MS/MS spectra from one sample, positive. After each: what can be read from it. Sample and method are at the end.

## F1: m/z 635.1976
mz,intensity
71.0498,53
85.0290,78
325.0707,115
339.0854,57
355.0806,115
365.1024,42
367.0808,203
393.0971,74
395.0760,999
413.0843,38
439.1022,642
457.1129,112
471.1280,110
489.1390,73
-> Fragments: 457.1129 C23H21O10+, 439.1022 C23H19O9+, 395.0760 C21H15O8+, 367.0808 C20H15O7+, 355.0806 C19H15O7+, 325.0707 C18H13O6+. Likely formula C30H34O15 ([M+H]+, ion C30H35O15+). Observed at 5.6 min.

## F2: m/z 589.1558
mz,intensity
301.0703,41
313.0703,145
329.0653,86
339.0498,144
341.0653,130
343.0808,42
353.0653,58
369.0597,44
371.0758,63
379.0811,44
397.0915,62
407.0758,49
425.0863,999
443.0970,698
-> Fragments: 443.0970 C22H19O10+, 425.0863 C22H17O9+. Likely formula C28H28O14 ([M+H]+, ion C28H29O14+). Likely class: Flavonoids. Observed at 5.6 min.

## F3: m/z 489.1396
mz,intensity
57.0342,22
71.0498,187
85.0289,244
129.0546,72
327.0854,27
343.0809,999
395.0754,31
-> Fragment formulas: 343.0809 C18H15O7+, 85.0289 C4H5O2+. Likely formula C24H24O11 ([M+H]+, ion C24H25O11+). Observed at 5.6 min.

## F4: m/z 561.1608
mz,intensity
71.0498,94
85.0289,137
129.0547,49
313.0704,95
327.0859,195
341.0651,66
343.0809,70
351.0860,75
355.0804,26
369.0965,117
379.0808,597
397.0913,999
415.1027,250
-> C27H28O13, [M+H]+: CC1OC(c2c(O)cc3oc(-c4ccc(O)cc4)cc(=O)c3c2O)C(OC2OC(C)C(O)C(O)C2O)C(O)C1=O or an isomer (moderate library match). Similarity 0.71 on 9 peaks. Observed at 5.6 min.

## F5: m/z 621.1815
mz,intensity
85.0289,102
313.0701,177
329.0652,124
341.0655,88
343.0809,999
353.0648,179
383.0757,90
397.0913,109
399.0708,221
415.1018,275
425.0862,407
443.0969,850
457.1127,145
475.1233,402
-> Fragment formulas: 475.1233 C23H23O11+, 443.0969 C22H19O10+, 425.0862 C22H17O9+, 343.0809 C18H15O7+. Likely formula C29H32O15 ([M+H]+, ion C29H33O15+). Likely class: Flavonoids. Observed at 5.6 min.

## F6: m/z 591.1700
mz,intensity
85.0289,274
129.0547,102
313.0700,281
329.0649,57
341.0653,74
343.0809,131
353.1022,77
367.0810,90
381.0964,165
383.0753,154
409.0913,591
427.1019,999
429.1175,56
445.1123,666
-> Peaks explained: 445.1123 C22H21O10+, 427.1019 C22H19O9+, 409.0913 C22H17O8+, 381.0964 C21H17O7+, 313.0700 C17H13O6+, 85.0289 C4H5O2+. Level 3: related to the [M+H]+ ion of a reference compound, CC1OC(c2c(O)cc3oc(-c4ccc(O)cc4)cc(=O)c3c2O)C(OC2OC(C)C(O)C(O)C2O)C(O)C1=O, with +CH2O (+30.0106 Da). Likely C28H30O14, observed as [M+H]+. The scaffold is a hypothesis. Observed at 5.7 min.

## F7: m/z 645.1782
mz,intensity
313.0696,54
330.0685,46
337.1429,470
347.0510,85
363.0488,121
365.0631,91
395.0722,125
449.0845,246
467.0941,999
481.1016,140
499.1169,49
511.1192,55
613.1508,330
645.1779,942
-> Main product ions: 613.1508 C28H30NaO14+, 467.0941 C22H20NaO10+, 449.0845 C22H18NaO9+, 395.0722 C19H16NaO8+. Likely formula C29H34O15 ([M+Na]+, ion C29H34NaO15+). Likely class: Flavonoids. Observed at 5.7 min.

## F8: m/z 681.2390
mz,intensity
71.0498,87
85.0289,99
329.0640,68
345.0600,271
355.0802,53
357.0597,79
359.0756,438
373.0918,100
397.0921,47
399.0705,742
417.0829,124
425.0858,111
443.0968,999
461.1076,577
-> Assigned ions: 461.1076 C22H21O11+, 443.0968 C22H19O10+, 399.0705 C20H15O9+. Likely formula C32H40O16 ([M+H]+, ion C32H41O16+). Observed at 5.8 min.

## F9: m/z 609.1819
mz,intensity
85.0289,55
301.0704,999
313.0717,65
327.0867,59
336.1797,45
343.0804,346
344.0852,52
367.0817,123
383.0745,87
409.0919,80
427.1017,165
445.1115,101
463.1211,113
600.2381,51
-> Main product ions: 343.0804 C18H15O7+, 301.0704 C16H13O6+. Likely formula C28H32O15 ([M+H]+, ion C28H33O15+). Likely class: Flavonoids. Observed at 5.9 min.

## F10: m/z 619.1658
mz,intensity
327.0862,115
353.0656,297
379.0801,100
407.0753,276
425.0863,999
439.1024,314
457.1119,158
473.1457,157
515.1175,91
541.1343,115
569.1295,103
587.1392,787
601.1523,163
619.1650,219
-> Assigned ions: 587.1392 C28H27O14+, 457.1119 C23H21O10+, 439.1024 C23H19O9+, 425.0863 C22H17O9+, 407.0753 C22H15O8+, 353.0656 C19H13O7+. Ion formula C29H31O15+; adduct and structure open. Observed at 5.9 min.

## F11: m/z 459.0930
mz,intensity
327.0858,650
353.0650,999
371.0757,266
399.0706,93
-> Assigned ions: 399.0706 C20H15O9+, 371.0757 C19H15O8+, 353.0650 C19H13O7+, 327.0858 C18H15O6+. Ion formula C22H19O11+; adduct and structure open. Observed at 6.1 min.

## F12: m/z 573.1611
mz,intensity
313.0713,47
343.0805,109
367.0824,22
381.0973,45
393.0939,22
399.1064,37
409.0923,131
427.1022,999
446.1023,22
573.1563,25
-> Fragments: 427.1022 C22H19O9+, 409.0923 C22H17O8+. Ion formula C28H29O13+; adduct and structure open. Likely class: Flavonoids. Observed at 6.2 min.
Candidates for C28H30O14 [M+H-H2O]+, with the chance of each: 3'-O-Methylmaysin, COc1cc(-c2cc(=O)c3c(O)c(C4OC(C)C(=O)C(O)C4OC4OC(C)C(O)C(O)C4O)c(O)cc3o2)ccc1O: 11%; none of these: 89%

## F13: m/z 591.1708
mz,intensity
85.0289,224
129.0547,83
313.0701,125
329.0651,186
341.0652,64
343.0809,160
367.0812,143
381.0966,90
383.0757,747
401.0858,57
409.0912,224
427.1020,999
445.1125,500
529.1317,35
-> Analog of Cassiaoccidentalin A (CC1OC(c2c(O)cc3oc(-c4ccc(O)cc4)cc(=O)c3c2O)C(OC2OC(C)C(O)C(O)C2O)C(=O)C1O); mass difference +30.0106, +CH2O. Formula C28H30O14, [M+H]+. Treat the relationship as a lead only. Observed at 6.3 min.

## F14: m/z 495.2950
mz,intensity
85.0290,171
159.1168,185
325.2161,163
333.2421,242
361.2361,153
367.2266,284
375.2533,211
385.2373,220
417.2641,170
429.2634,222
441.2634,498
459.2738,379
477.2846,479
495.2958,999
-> Peaks explained: 477.2846 C27H41O7+, 441.2634 C27H37O5+. Best ion formula, uncertain: C27H43O8+. Observed at 6.4 min.

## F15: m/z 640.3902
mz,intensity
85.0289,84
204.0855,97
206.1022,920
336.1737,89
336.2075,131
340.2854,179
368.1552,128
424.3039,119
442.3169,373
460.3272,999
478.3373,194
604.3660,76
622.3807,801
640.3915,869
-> Assigned ions: 622.3807 C30H56NO12+, 460.3272 C24H46NO7+, 206.1022 C8H16NO5+. Likely formula C30H57NO13 ([M+H]+, ion C30H58NO13+). Observed at 6.5 min.
Candidates for C30H57NO13 [M+H]+, with the chance of each: CCCCCCCCCCCCC(O)C=CC(O)C(N)C(O)C1OC(CO)C(OC2OC(CO)C(O)C(O)C2O)C(O)C1O: 8%; CCCCCCCCCCCCCC=CC(O)C(N)C(O)C1(CO)OC(OC2C(CO)OC(O)C(O)C2O)C(O)C(O)C1O: 6%; none of these: 86%

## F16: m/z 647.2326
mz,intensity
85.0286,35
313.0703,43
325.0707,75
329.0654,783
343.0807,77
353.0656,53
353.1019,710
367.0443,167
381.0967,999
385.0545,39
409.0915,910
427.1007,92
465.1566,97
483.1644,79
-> Fragment formulas: 465.1566 C26H25O8+, 409.0915 C22H17O8+, 381.0967 C21H17O7+, 367.0443 C19H11O8+, 353.1019 C20H17O6+, 329.0654 C17H13O7+. Likely formula C32H38O14 ([M+H]+, ion C32H39O14+). Likely class: Flavonoids. Observed at 6.6 min.

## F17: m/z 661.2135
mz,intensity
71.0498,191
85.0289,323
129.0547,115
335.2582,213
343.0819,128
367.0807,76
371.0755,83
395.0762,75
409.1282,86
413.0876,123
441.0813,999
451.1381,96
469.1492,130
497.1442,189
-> Assigned ions: 497.1442 C26H25O10+, 469.1492 C25H25O9+, 441.0813 C22H17O10+, 343.0819 C18H15O7+, 85.0289 C4H5O2+, 71.0498 C4H7O+. Likely formula C32H36O15 ([M+H]+, ion C32H37O15+). Likely class: Flavonoids. Observed at 6.8 min.

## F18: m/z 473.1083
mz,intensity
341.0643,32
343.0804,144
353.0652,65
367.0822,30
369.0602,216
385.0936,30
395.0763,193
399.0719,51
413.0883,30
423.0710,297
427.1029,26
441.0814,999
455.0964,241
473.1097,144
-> Peaks explained: 455.0964 C23H19O10+, 441.0814 C22H17O10+, 423.0710 C22H15O9+, 369.0602 C19H13O8+. Ion formula C23H21O11+; adduct and structure open. Likely class: Naphthacenes. Observed at 6.9 min.

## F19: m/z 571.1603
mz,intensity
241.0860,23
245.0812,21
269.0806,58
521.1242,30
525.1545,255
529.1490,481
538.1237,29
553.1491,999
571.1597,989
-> Likely formula C32H26O10 ([M+H]+, ion C32H27O10+). Observed at 7.1 min.

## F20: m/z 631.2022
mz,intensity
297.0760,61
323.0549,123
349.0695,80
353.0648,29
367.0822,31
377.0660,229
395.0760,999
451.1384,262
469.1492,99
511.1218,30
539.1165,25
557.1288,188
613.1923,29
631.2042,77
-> Main product ions: 451.1384 C25H23O8+, 395.0760 C21H15O8+. Likely formula C31H34O14 ([M+H]+, ion C31H35O14+). Observed at 7.3 min.

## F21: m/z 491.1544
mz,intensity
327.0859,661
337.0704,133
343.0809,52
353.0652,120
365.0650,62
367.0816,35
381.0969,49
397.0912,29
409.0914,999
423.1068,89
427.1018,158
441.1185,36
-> Fragments: 427.1018 C22H19O9+, 423.1068 C23H19O8+, 409.0914 C22H17O8+, 327.0859 C18H15O6+. Likely formula C24H26O11 ([M+H]+, ion C24H27O11+). Observed at 7.4 min.

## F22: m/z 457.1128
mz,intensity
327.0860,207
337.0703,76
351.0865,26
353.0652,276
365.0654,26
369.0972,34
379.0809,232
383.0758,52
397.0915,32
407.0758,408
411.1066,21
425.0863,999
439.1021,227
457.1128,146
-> Assigned ions: 425.0863 C22H17O9+, 407.0758 C22H15O8+, 379.0809 C21H15O7+, 353.0652 C19H13O7+. Likely formula C23H20O10 ([M+H]+, ion C23H21O10+). Observed at 7.4 min.

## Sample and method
Species: Senna hebecarpa
Instrument: Orbitrap Fusion
Setting: botanical garden, adult live plants
Title: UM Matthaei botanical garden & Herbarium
